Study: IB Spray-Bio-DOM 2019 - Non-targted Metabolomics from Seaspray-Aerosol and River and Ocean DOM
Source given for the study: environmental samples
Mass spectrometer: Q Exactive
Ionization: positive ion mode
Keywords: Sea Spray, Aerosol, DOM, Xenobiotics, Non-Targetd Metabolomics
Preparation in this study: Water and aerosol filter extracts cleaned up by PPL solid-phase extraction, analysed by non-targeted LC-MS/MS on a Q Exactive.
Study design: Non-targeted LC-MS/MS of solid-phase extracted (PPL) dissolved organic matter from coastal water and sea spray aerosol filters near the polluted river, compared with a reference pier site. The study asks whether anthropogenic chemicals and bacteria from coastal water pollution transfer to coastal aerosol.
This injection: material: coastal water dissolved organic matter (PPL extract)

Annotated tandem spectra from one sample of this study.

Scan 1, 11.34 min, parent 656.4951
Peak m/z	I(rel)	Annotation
85.101	14	C6H13+
97.101	26	C7H13+
101.096	17	C6H13O+
113.133	34	C8H17+
117.055	100	C5H9O3+
117.091	83	C6H13O2+
161.081	15	C7H13O4+
171.175	20	C11H23O+
229.217	19	C14H29O2+
656.497	20	C33H70NO11+ precursor
Result: C33H70NO11+; most likely C33H66O11 as [M+NH4]+. No structure assigned.

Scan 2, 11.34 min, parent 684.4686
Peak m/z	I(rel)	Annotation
107.086	42	C8H11+
121.065	34	C8H9O+
125.096	100	C8H13O+
137.096	24	C9H13O+
149.096	36	C10H13O+
235.133	57	C14H19O3+
261.185	19	C17H25O2+
461.328	28	C28H45O5+
567.369	30	C35H51O6+
585.379	68	C35H53O7+
Result: C37H66NO10+; most likely C37H62O10 as [M+NH4]+. No structure assigned.

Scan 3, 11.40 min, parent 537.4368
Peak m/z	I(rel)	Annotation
81.070	15	C6H9+
83.086	17	C6H11+
95.086	17	C7H11+
97.101	26	C7H13+
101.096	15	C6H13O+
107.086	13	C8H11+
109.101	14	C8H13+
113.133	31	C8H17+
117.091	100	C6H13O2+
175.133	12	C9H19O3+
Result: C29H61O8+; most likely C29H60O8 as [M+H]+. No structure assigned. Class: Organooxygen compounds.
Ranked candidates for C29H60O8 [M+H]+: CCCCCCCCOCC(C)OCC(C)OCC(C)OCC(C)OCC(C)OCC(C)OCC(C)O (in silico) (0.13) | none of these (0.87)

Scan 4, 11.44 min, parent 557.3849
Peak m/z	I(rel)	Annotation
107.086	20	C8H11+
109.101	6	C8H13+
121.101	7	C9H13+
125.096	36	C8H13O+
137.096	100	C9H13O+
149.096	16	C10H13O+
167.107	6	C10H15O2+
185.096	8	C13H13O+
261.186	8	C17H25O2+
279.196	7	C17H27O3+
Result: Composition C34H53O6+; not identified further.

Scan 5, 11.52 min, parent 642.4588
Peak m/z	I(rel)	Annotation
89.060	100
107.086	21	C8H11+
121.065	19	C8H9O+
125.096	44	C8H13O+
133.086	64
137.096	20	C9H13O+
177.113	22
421.296	20	C25H41O5+
461.327	22
557.385	23	C34H53O6+
Result: C35H64NO9+; most likely C35H60O9 as [M+NH4]+. No structure assigned.

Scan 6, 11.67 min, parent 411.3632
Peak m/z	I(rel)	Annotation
81.070	48	C6H9+
95.086	100	C7H11+
107.086	51	C8H11+
109.101	99	C8H13+
121.101	45	C9H13+
135.117	56	C10H15+
175.148	46	C13H19+
189.164	45	C14H21+
203.180	45	C15H23+
411.369	46
Result: Composition C29H47O+; not identified further. Class: Prenol lipids.

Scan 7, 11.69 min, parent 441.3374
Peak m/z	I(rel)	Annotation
81.070	32	C6H9+
83.086	36	C6H11+
93.070	70	C7H9+
95.086	100	C7H11+
109.101	41	C8H13+
119.086	25	C9H11+
121.101	23	C9H13+
137.096	52	C9H13O+
423.326	78	C29H43O2+
441.338	77	C29H45O3+ precursor
Result: Composition C29H45O3+; not identified further.

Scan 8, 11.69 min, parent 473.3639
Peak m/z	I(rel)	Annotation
81.070	28	C6H9+
83.086	25	C6H11+
93.070	44	C7H9+
95.086	78	C7H11+
107.086	30	C8H11+
109.101	37	C8H13+
137.096	34	C9H13O+
327.232	36	C22H31O2+
423.326	97	C29H43O2+
441.337	100	C29H45O3+
Result: C30H49O4+; most likely C30H48O4 as [M+H]+. No structure assigned.

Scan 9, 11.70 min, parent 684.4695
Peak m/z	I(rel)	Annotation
107.086	41	C8H11+
109.101	28	C8H13+
117.091	31	C6H13O2+
121.065	35	C8H9O+
125.096	52	C8H13O+
131.070	28	C6H11O3+
137.096	33	C9H13O+
145.122	100	C8H17O2+
167.107	29	C10H15O2+
461.327	30	C28H45O5+
Result: C37H66NO10+; most likely C37H62O10 as [M+NH4]+. No structure assigned.

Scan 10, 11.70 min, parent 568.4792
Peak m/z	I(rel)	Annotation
81.070	23	C6H9+
83.086	16	C6H11+
85.101	86	C6H13+
89.060	100
95.086	21	C7H11+
107.086	19	C8H11+
109.101	17	C8H13+
117.091	37	C6H13O2+
133.086	63
177.113	15
Result: C30H66NO8+; most likely C30H62O8 as [M+NH4]+. No structure assigned. Class: Organooxygen compounds.
Ranked candidates for C30H62O8 [M+NH4]+: CCCCCCCCCCCCCCCCOCCOCCOCCOCCOCCOCCOCCO (0.43) | none of these (0.57)

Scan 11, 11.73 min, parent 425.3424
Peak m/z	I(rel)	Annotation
81.070	20	C6H9+
83.086	100	C6H11+
93.070	7	C7H9+
95.086	21	C7H11+
97.101	12	C7H13+
109.101	19	C8H13+
111.081	7	C7H11O+
123.117	10	C9H15+
407.333	15
425.344	42	C29H45O2+ precursor
Result: Composition C29H45O2+; not identified further. Class: Steroids and steroid derivatives.

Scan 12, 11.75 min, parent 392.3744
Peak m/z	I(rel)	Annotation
85.101	38	C6H13+
87.044	6	C4H7O2+
89.060	100
107.070	8	C4H11O3+
133.086	28
149.024	81
150.027	38
151.097	91	C6H15O4+
167.034	7
375.348	15	C22H47O4+
Result: C22H50NO4+; most likely C22H46O4 as [M+NH4]+. No structure assigned.
Ranked candidates for C22H46O4 [M+NH4]+: 2-[2-(2-hexadecoxyethoxy)ethoxy]ethanol, CCCCCCCCCCCCCCCCOCCOCCOCCO (0.52) | 2-[2-[2-(2-hexyldecoxy)ethoxy]ethoxy]ethanol, CCCCCCCCC(CCCCCC)COCCOCCOCCO (0.04) | CC(C)CCCCCCCCCCCCCOCCOCCOCCO (in silico) (0.03) | none of these (0.41)

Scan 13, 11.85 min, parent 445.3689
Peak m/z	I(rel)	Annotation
81.070	18	C6H9+
83.086	19	C6H11+
95.086	30	C7H11+
105.070	19	C8H9+
119.086	15	C9H11+
149.096	17	C10H13O+
165.091	100	C10H13O2+
409.348	66	C29H45O+
427.358	62	C29H47O2+
445.373	20	C29H49O3+ precursor
Result: Tentative composition C29H49O3+.
Ranked candidates for C29H48O3 [M+H]+: Schleicherastatin 5, CCC(CC(O)C(C)C1CCC2C3C(=O)C=C4CC(O)CCC4(C)C3CCC12C)C(C)C (0.14) | none of these (0.86)

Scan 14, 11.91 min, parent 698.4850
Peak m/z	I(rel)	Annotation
75.044	6	C3H7O2+
89.060	11
107.086	6	C8H11+
123.081	3
125.096	11	C8H13O+
133.086	6
149.096	6	C10H13O+
161.097	3
311.295	100	C20H39O2+
631.422	22	C37H59O8+
Result: C38H68NO10+; most likely C38H64O10 as [M+NH4]+. No structure assigned.

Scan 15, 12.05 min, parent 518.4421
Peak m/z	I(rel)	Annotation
81.070	32	C6H9+
89.060	88
95.086	33	C7H11+
109.101	34	C8H13+
133.086	35
133.101	27
151.097	46	C6H15O4+
207.159	100	C10H23O4+
245.227	58	C18H29+
263.237	51	C18H31O+
Result: C29H60NO6+; most likely C29H56O6 as [M+NH4]+. No structure assigned. Class: Fatty Acyls.

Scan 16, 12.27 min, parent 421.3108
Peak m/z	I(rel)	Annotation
81.070	30	C6H9+
83.086	22	C6H11+
95.086	27	C7H11+
107.086	20	C8H11+
109.101	18	C8H13+
163.149	19	C12H19+
173.097	24	C12H13O+
225.128	49	C16H17O+
389.284	100	C28H37O+
421.309	35	C29H41O2+ precursor
Result: Level 4: C29H41O2+.

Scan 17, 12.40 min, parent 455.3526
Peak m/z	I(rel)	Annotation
81.070	18	C6H9+
83.086	100	C6H11+
93.070	17	C7H9+
105.070	18	C8H9+
109.101	14	C8H13+
123.080	13	C8H11O+
193.123	39	C12H17O2+
267.175	13	C19H23O+
405.315	33	C29H41O+
423.326	14	C29H43O2+
Result: Composition C30H47O3+; not identified further. Class: Steroids and steroid derivatives.

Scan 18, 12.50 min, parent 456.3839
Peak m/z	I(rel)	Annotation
81.070	86	C6H9+
93.070	48	C7H9+
95.086	85	C7H11+
105.070	54	C8H9+
107.086	100	C8H11+
109.101	97	C8H13+
119.086	56	C9H11+
121.101	56	C9H13+
133.101	53
147.117	53	C11H15+
Result: C30H50NO2+; most likely C30H46O2 as [M+NH4]+. No structure assigned.

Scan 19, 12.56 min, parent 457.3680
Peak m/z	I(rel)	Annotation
93.070	32	C7H9+
105.070	68	C8H9+
107.086	29	C8H11+
109.101	30	C8H13+
119.086	32	C9H11+
133.102	27
151.075	75	C9H11O2+
333.279	50	C22H37O2+
407.332	100	C29H43O+
425.342	59	C29H45O2+
Result: Composition C30H49O3+; not identified further.

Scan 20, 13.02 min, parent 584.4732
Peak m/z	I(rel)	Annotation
85.101	14	C6H13+
87.044	6	C4H7O2+
89.060	100	C4H9O2+
117.091	4	C6H13O2+
133.086	64
177.112	20	C8H17O4+
298.312	4
371.228	15	C16H35O9+
566.552	8
567.449	6	C30H63O9+
Result: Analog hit: Polidocanol | CCCCCCCCCCCCOCCOCCOCCOCCOCCOCCOCCOCCOCCO | [M+NH4]+ | delta -15.9949 | -O. Ion C30H66NO9+, neutral C30H62O9. The scaffold is a hypothesis.
